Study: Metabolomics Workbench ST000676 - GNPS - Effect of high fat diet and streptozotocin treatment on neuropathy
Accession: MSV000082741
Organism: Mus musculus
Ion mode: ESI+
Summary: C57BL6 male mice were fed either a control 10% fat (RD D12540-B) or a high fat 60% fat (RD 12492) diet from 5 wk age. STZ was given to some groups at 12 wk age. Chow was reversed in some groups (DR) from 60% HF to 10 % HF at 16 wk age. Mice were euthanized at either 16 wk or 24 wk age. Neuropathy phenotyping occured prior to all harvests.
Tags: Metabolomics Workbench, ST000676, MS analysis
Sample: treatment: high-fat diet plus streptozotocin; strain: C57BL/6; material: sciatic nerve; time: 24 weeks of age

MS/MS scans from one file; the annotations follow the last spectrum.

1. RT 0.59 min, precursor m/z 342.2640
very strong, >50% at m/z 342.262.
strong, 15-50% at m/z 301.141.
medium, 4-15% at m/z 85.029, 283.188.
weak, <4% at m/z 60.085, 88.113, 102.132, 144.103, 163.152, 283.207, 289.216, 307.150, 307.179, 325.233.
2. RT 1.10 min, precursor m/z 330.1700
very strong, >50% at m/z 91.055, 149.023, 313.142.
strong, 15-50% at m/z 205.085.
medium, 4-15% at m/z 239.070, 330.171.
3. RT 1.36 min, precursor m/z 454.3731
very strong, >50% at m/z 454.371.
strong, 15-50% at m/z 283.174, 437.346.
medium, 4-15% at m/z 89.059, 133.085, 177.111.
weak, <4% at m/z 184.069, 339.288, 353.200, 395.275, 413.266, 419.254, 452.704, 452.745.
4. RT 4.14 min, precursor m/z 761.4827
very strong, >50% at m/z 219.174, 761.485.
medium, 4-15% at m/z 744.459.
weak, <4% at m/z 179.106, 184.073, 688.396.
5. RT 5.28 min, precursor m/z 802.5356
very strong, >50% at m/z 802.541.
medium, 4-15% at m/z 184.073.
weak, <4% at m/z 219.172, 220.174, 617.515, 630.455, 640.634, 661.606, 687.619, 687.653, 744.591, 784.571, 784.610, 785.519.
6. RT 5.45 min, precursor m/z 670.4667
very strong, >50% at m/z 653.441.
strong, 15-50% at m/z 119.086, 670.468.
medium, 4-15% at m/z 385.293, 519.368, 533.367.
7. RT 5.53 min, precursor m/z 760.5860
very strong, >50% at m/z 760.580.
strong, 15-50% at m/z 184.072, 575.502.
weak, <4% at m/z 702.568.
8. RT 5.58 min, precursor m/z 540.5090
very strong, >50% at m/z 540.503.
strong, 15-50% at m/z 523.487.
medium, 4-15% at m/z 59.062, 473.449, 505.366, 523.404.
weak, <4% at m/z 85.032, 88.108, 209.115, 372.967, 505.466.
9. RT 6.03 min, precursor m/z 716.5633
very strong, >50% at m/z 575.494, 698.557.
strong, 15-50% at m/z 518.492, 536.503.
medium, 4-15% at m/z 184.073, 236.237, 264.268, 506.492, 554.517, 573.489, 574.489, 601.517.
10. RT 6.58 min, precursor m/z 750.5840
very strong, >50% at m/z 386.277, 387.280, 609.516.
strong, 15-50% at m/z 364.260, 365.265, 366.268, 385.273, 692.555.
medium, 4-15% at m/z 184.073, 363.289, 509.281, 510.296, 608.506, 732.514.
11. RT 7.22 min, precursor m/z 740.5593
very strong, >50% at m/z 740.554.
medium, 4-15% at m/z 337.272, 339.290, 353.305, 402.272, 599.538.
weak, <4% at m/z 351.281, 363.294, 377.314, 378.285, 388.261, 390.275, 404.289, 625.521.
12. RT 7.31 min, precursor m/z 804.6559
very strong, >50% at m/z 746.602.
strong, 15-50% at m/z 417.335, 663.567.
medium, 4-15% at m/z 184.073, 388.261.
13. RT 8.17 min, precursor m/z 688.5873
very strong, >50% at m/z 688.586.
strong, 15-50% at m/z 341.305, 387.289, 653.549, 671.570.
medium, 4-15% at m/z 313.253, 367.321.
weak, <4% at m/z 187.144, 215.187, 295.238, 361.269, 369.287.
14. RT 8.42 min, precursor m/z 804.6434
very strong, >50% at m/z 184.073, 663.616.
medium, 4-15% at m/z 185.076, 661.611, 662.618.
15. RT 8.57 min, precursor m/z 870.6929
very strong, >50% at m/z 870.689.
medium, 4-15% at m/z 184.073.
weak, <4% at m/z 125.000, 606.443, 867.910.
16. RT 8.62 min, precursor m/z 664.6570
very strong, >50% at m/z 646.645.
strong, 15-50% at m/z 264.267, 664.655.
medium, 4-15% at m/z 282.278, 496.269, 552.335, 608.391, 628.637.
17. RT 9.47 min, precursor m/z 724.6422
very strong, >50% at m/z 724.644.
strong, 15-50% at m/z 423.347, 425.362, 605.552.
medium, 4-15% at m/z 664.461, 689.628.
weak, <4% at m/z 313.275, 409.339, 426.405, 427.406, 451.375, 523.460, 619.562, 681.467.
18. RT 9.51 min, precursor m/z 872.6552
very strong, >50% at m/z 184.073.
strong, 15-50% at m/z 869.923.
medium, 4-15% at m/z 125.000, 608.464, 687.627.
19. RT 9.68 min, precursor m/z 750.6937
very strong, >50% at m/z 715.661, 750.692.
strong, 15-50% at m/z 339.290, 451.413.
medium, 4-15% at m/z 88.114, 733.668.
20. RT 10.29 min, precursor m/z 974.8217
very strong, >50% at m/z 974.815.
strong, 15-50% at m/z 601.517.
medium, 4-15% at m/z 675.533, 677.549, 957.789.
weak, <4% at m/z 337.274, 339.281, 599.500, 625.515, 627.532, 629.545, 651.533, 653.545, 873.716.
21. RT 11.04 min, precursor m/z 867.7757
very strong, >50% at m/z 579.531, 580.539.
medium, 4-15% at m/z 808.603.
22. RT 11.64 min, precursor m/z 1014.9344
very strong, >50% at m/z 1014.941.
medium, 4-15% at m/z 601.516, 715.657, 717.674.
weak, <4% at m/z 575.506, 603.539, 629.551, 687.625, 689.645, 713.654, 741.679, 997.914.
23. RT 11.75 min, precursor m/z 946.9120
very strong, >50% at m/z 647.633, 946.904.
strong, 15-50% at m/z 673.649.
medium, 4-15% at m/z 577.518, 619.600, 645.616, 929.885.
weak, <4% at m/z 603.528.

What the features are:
1 (342.2640): acylcarnitine; CAR 12:1; C19H35NO4; [M+H]+.
Peaks:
  342.262 = C19H36NO4+ (precursor)
  289.216 = C19H29O2+ loss of 2 H2O + NH3
2 (330.1700): Composition C19H24NO4+; not identified further. Likely class: Benzene and substituted derivatives. (p = 1.00).
Peaks:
  330.171 = C19H24NO4+ (precursor)
  313.142 = C19H21O4+ loss of NH3
  205.085 = C12H13O3+
  149.023 = C8H5O3+
  91.055 = C7H7+
3 (454.3731): C23H52NO7+; most likely C23H48O7 as [M+NH4]+. No structure assigned.
Structure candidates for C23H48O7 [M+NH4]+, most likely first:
  0.39 CCCCCCCCCCCOCCOCCOCCOCCOCCOCCO
  0.03 CCCCCCCCCC(C)OCCOCCOCCOCCOCCOCCO (in silico)
  0.58 not listed
Peaks:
  454.371 = C23H52NO7+ (precursor)
  437.346 = C23H49O7+ loss of NH3
  339.288 = C21H39O3+
  283.174 = C12H27O7+
  177.111 = C8H17O4+
  133.085 = C6H13O3+
  89.059 = C4H9O2+
4 (761.4827): Unknown.
5 (802.5356): PC 38:8, C46H76NO8P, [M+H]+; phosphatidylcholine by its class-specific fragments.
Peaks:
  802.541 = C46H77NO8P+ (precursor)
  617.515 = C39H69O5+
  184.073 = C5H15NO4P+
6 (670.4667): Best ion formula, uncertain: C40H64NO7+.
Peaks:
  670.468 = C40H64NO7+ (precursor)
  653.441 = C40H61O7+ loss of NH3
  519.368 = C31H51O6+
  385.293 = C22H41O5+
  119.086 = C9H11+
7 (760.5860): Composition C42H83NO8P+; not identified further. Likely class: Glycerophospholipids.
Peaks:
  760.580 = C42H83NO8P+ (precursor)
  575.502 = C37H67O4+
8 (540.5090): Unassigned.
9 (716.5633): [M+H]+ of HexCer 34:1;O3, C40H77NO9.
Peaks:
  698.557 = C40H76NO8+ loss of H2O
  601.517 = C39H69O4+
  573.489 = C37H65O4+
  554.517 = C34H68NO4+
  536.503 = C34H66NO3+
  518.492 = C34H64NO2+
  506.492 = C33H64NO2+
  264.268 = C18H34N+
  236.237 = C16H30N+
10 (750.5840): [M+Na]+ of HexCer 36:1;O2, C42H81NO8. Another ion of the same compound would help confirm this. (p = 0.90).
Peaks:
  385.273 = C25H37O3+
  365.265 = C20H38NaO4+
  363.289 = C23H39O3+
11 (740.5593): Composition C42H79NO7P+; not identified further. Likely class: Glycerophospholipids. (p = 0.97).
Peaks:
  740.554 = C42H79NO7P+ (precursor)
  625.521 = C41H69O4+
  599.538 = C40H71O3+
  390.275 = C20H41NO4P+
  353.305 = C22H41O3+
  339.290 = C21H39O3+
  337.272 = C21H37O3+
12 (804.6559): Unknown.
13 (688.5873): [M+NH4]+ of DG 18:0_22:5, C43H74O5 (rule-based lipid annotation).
Peaks:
  688.586 = C43H78NO5+ (precursor)
  653.549 = C43H73O4+ loss of H2O + NH3
  387.289 = C25H39O3+
  367.321 = C23H43O3+
  341.305 = C21H41O3+
  313.253 = C22H33O+
14 (804.6434): Formula only (level 4): ion C45H91NO8P+; adduct uncertain.
Peaks:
  662.618 = C39H85NO4P+
  661.611 = C43H81O4+
  184.073 = C5H15NO4P+
15 (870.6929): C50H97NO8P+; most likely C50H96NO8P as [M+H]+. No structure assigned.
Peaks:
  870.689 = C50H97NO8P+ (precursor)
  184.073 = C5H15NO4P+
  125.000 = C2H6O4P+
16 (664.6570): Cer 18:1;O2/25:0, C43H85NO3, [M+H]+; ceramide by its class-specific fragments.
Peaks:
  664.655 = C43H86NO3+ (precursor)
  628.637 = C43H82NO+ loss of 2 H2O
  282.278 = C18H36NO+
  264.267 = C18H34N+
17 (724.6422): Composition C44H86NO6+; not identified further. Likely class: Glycerolipids. (p = 0.96).
Peaks:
  724.644 = C44H86NO6+ (precursor)
  689.628 = C44H83NO4+•
  619.562 = C40H75O4+
  451.375 = C28H51O4+
  425.362 = C26H49O4+
  423.347 = C26H47O4+
  313.275 = C19H37O3+
18 (872.6552): [M+H]+ of PC O-44:8, C52H90NO7P (rule-based lipid annotation). Only the total of carbons and double bonds is known.
Peaks:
  687.627 = C45H83O4+
  184.073 = C5H15NO4P+
  125.000 = C2H6O4P+
19 (750.6937): Composition C47H92NO5+; not identified further. Likely class: Glycerolipids. (p = 1.00).
Peaks:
  750.692 = C47H92NO5+ (precursor)
  733.668 = C47H89O5+ loss of NH3
  715.661 = C47H87O4+ loss of H2O + NH3
  451.413 = C29H55O3+
  339.290 = C21H39O3+
20 (974.8217): C63H108NO6+; most likely C63H104O6 as [M+NH4]+. No structure assigned. Likely class: Glycerolipids. (p = 0.96).
Peaks:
  974.815 = C63H108NO6+ (precursor)
  957.789 = C63H105O6+ loss of NH3
  677.549 = C45H73O4+
  675.533 = C45H71O4+
  651.533 = C43H71O4+
  627.532 = C41H71O4+
  625.515 = C41H69O4+
  601.517 = C39H69O4+
  599.500 = C39H67O4+
  337.274 = C21H37O3+
21 (867.7757): Best ion formula, uncertain: C55H104NaO5+.
22 (1014.9344): Best ion formula, uncertain: C65H124NO6+.
Peaks:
  1014.941 = C65H124NO6+ (precursor)
  997.914 = C65H121O6+ loss of NH3
  717.674 = C47H89O4+
  715.657 = C47H87O4+
  689.645 = C45H85O4+
  687.625 = C45H83O4+
  629.551 = C41H73O4+
  601.516 = C39H69O4+
23 (946.9120): Formula C61H116O5 ([M+NH4]+), rings plus double bonds: 4. No structure assigned.
Peaks:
  946.904 = C61H120NO5+ (precursor)
  929.885 = C61H117O5+ loss of NH3
  673.649 = C45H85O3+
  647.633 = C43H83O3+
  645.616 = C43H81O3+
  619.600 = C41H79O3+
  577.518 = C37H69O4+
